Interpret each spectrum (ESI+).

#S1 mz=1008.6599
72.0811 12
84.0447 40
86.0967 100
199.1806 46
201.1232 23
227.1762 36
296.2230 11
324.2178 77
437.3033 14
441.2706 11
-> Ion formula C51H90N7O13+; adduct and structure open. (p = 0.99). tR 654 s.
Annotated peaks: 296.2230 C17H30NO3+; 227.1762 C12H23N2O2+; 201.1232 C9H17N2O3+; 199.1806 C11H23N2O+; 86.0967 C5H12N+; 84.0447 C4H6NO+; 72.0811 C4H10N+

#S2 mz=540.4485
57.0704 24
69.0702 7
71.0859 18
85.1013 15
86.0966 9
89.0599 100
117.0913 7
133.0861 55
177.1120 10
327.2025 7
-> C28H62NO8+; most likely C28H58O8 as [M+NH4]+. No structure assigned. Likely class: Organooxygen compounds. (p = 0.95). tR 667 s.
Annotated peaks: 327.2025 C14H31O8+; 117.0913 C6H13O2+; 85.1013 C6H13+; 71.0859 C5H11+; 69.0702 C5H9+; 57.0704 C4H9+
Possible structures for C28H58O8 [M+NH4]+ (probability): CCCCCCCCCCCCCCOCCOCCOCCOCCOCCOCCOCCO 0.48; none of these 0.52

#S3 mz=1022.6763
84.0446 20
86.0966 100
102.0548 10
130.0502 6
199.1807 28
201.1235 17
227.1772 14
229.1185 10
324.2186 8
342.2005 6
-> Ion formula C52H92N7O13+; adduct and structure open. (p = 1.00). tR 669 s.
Annotated peaks: 229.1185 C10H17N2O4+; 201.1235 C9H17N2O3+; 199.1807 C11H23N2O+; 130.0502 C5H8NO3+; 102.0548 C4H8NO2+; 86.0966 C5H12N+; 84.0446 C4H6NO+

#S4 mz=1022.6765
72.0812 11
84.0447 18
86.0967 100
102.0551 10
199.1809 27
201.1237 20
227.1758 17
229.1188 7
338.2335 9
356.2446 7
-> Ion formula C52H92N7O13+; adduct and structure open. Likely class: Peptidomimetics. (p = 1.00). tR 674 s.
Annotated peaks: 229.1188 C10H17N2O4+; 227.1758 C12H23N2O2+; 201.1237 C9H17N2O3+; 199.1809 C11H23N2O+; 102.0551 C4H8NO2+; 86.0967 C5H12N+; 84.0447 C4H6NO+; 72.0812 C4H10N+

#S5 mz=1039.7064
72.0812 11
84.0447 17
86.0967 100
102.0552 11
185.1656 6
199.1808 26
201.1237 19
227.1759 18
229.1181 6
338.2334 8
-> Surfactin B, CC(C)CCCCCCCCC1CC(=O)NC(CCC(=O)O)C(=O)NC(CC(C)C)C(=O)NC(CC(C)C)C(=O)NC(C(C)C)C(=O)NC(CC(=O)O)C(=O)NC(CC(C)C)C(=O)NC(CC(C)C)C(=O)O1 or a close isomer (C52H91N7O13, [M+NH4]+). (p = 0.98). tR 674 s.
Annotated peaks: 229.1181 C10H17N2O4+; 227.1759 C12H23N2O2+; 201.1237 C9H17N2O3+; 199.1808 C11H23N2O+; 185.1656 C10H21N2O+; 102.0552 C4H8NO2+; 86.0967 C5H12N+; 84.0447 C4H6NO+; 72.0812 C4H10N+
Possible structures for C52H91N7O13 [M+NH4]+ (probability): Surfactin B, CC(C)CCCCCCCCC1CC(=O)NC(CCC(=O)O)C(=O)NC(CC(C)C)C(=O)NC(CC(C)C)C(=O)NC(C(C)C)C(=O)NC(CC(=O)O)C(=O)NC(CC(C)C)C(=O)NC(CC(C)C)C(=O)O1 0.17; Surfactin, CCCCCCCCCCCC1CC(=O)NC(CCC(=O)O)C(=O)NC(CC(C)C)C(=O)NC(CC(C)C)C(=O)NC(C(C)C)C(=O)NC(CC(=O)O)C(=O)NC(CC(C)C)C(=O)NC(CC(C)C)C(=O)O1 0.09; CCC(C)C1NC(=O)C(CC(C)C)NC(=O)C(CC(=O)O)NC(=O)C(C(C)C)NC(=O)C(CC(C)C)NC(=O)C(CC(C)C)NC(=O)C(CCC(=O)O)NC(=O)CC(CCCCCCCCC(C)C)OC1=O 0.06; CCC(C)CCCCCCCC1CC(=O)NC(CCC(=O)O)C(=O)NC(CC(C)C)C(=O)NC(CC(C)C)C(=O)NC(C(C)C)C(=O)NC(CC(=O)O)C(=O)NC(CC(C)C)C(=O)NC(CC(C)C)C(=O)O1 0.04; none of these 0.64

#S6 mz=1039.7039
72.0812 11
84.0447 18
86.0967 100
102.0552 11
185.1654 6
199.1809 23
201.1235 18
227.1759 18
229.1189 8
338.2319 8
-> Surfactin B, CC(C)CCCCCCCCC1CC(=O)NC(CCC(=O)O)C(=O)NC(CC(C)C)C(=O)NC(CC(C)C)C(=O)NC(C(C)C)C(=O)NC(CC(=O)O)C(=O)NC(CC(C)C)C(=O)NC(CC(C)C)C(=O)O1 or a close isomer (C52H91N7O13, [M+NH4]+). Likely class: Peptidomimetics. (p = 0.98). tR 674 s.
Annotated peaks: 227.1759 C12H23N2O2+; 201.1235 C9H17N2O3+; 199.1809 C11H23N2O+; 185.1654 C10H21N2O+; 102.0552 C4H8NO2+; 86.0967 C5H12N+; 84.0447 C4H6NO+; 72.0812 C4H10N+
Possible structures for C52H91N7O13 [M+NH4]+ (probability): Surfactin B, CC(C)CCCCCCCCC1CC(=O)NC(CCC(=O)O)C(=O)NC(CC(C)C)C(=O)NC(CC(C)C)C(=O)NC(C(C)C)C(=O)NC(CC(=O)O)C(=O)NC(CC(C)C)C(=O)NC(CC(C)C)C(=O)O1 0.17; Surfactin, CCCCCCCCCCCC1CC(=O)NC(CCC(=O)O)C(=O)NC(CC(C)C)C(=O)NC(CC(C)C)C(=O)NC(C(C)C)C(=O)NC(CC(=O)O)C(=O)NC(CC(C)C)C(=O)NC(CC(C)C)C(=O)O1 0.09; CCC(C)C1NC(=O)C(CC(C)C)NC(=O)C(CC(=O)O)NC(=O)C(C(C)C)NC(=O)C(CC(C)C)NC(=O)C(CC(C)C)NC(=O)C(CCC(=O)O)NC(=O)CC(CCCCCCCCC(C)C)OC1=O 0.06; CCC(C)CCCCCCCC1CC(=O)NC(CCC(=O)O)C(=O)NC(CC(C)C)C(=O)NC(CC(C)C)C(=O)NC(C(C)C)C(=O)NC(CC(=O)O)C(=O)NC(CC(C)C)C(=O)NC(CC(C)C)C(=O)O1 0.04; none of these 0.64

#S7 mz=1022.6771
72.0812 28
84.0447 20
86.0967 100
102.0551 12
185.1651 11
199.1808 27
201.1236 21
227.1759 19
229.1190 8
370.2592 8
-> Ion formula C52H92N7O13+; adduct and structure open. Likely class: Peptidomimetics. (p = 1.00). tR 684 s.
Annotated peaks: 227.1759 C12H23N2O2+; 201.1236 C9H17N2O3+; 199.1808 C11H23N2O+; 185.1651 C10H21N2O+; 102.0551 C4H8NO2+; 86.0967 C5H12N+; 84.0447 C4H6NO+; 72.0812 C4H10N+

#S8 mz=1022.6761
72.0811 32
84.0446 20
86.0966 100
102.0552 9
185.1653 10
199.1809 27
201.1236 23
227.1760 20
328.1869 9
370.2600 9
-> Ion formula C52H92N7O13+; adduct and structure open. (p = 1.00). tR 689 s.
Annotated peaks: 328.1869 C15H26N3O5+; 227.1760 C12H23N2O2+; 201.1236 C9H17N2O3+; 199.1809 C11H23N2O+; 185.1653 C10H21N2O+; 102.0552 C4H8NO2+; 86.0966 C5H12N+; 84.0446 C4H6NO+; 72.0811 C4H10N+

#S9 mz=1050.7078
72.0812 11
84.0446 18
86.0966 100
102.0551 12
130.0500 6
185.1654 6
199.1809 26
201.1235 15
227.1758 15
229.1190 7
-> Ion formula C54H96N7O13+; adduct and structure open. (p = 1.00). tR 690 s.
Annotated peaks: 227.1758 C12H23N2O2+; 201.1235 C9H17N2O3+; 199.1809 C11H23N2O+; 185.1654 C10H21N2O+; 130.0500 C5H8NO3+; 102.0551 C4H8NO2+; 86.0966 C5H12N+; 84.0446 C4H6NO+; 72.0812 C4H10N+

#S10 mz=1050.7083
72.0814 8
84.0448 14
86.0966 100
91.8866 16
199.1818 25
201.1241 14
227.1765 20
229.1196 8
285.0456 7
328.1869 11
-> C54H96N7O13+; most likely C54H95N7O13 as [M+H]+. No structure assigned. (p = 0.91). tR 695 s.
Annotated peaks: 328.1869 C15H26N3O5+; 227.1765 C12H23N2O2+; 201.1241 C9H17N2O3+; 199.1818 C11H23N2O+; 86.0966 C5H12N+; 84.0448 C4H6NO+; 72.0814 C4H10N+
Possible structures for C54H95N7O13 [M+H]+ (probability): Surfactin D, CC(C)CCCCCCCCCCC1CC(=O)NC(CCC(=O)O)C(=O)NC(CC(C)C)C(=O)NC(CC(C)C)C(=O)NC(C(C)C)C(=O)NC(CC(=O)O)C(=O)NC(CC(C)C)C(=O)NC(CC(C)C)C(=O)O1 0.15; CCCCCCCCCCCCCC1CC(=O)NC(CCC(=O)O)C(=O)NC(CC(C)C)C(=O)NC(CC(C)C)C(=O)NC(C(C)C)C(=O)NC(CC(=O)O)C(=O)NC(CC(C)C)C(=O)NC(CC(C)C)C(=O)O1 (in silico) 0.14; CCC(C)C1NC(=O)C(CC(C)C)NC(=O)C(CC(=O)O)NC(=O)C(C(C)C)NC(=O)C(CC(C)C)NC(=O)C(CC(C)C)NC(=O)C(CCC(=O)O)NC(=O)CC(CCCCCCCCCCC(C)C)OC1=O (in silico) 0.04; none of these 0.67

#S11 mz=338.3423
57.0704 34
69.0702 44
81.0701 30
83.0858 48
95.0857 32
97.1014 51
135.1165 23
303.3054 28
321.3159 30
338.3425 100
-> [M+H]+ of FA 22:1 amide, C22H43NO; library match, given at the level the spectrum supports. tR 709 s.
Annotated peaks: 338.3425 C22H44NO+ (precursor); 321.3159 C22H41O+ (loss of NH3); 303.3054 C22H39+ (loss of H2O + NH3); 135.1165 C10H15+; 97.1014 C7H13+; 95.0857 C7H11+; 83.0858 C6H11+; 81.0701 C6H9+; 69.0702 C5H9+; 57.0704 C4H9+

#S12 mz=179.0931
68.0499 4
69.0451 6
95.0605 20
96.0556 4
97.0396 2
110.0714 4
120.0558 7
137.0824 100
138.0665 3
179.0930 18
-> Ion formula C8H11N4O+; adduct and structure open. (p = 1.00). tR 902 s.
Annotated peaks: 179.0930 C8H11N4O+ (precursor); 137.0824 C6H9N4+ (loss of C2H2O); 120.0558 C6H6N3+ (loss of C2H5NO); 96.0556 C4H6N3+ (loss of C4H5NO); 95.0605 C5H7N2+ (loss of C3H4N2O); 69.0451 C3H5N2+ (loss of C5H6N2O); 68.0499 C4H6N+ (loss of C4H5N3O)

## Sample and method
Source given for the study: AH 48
Acquired on: Q Exactive
Study: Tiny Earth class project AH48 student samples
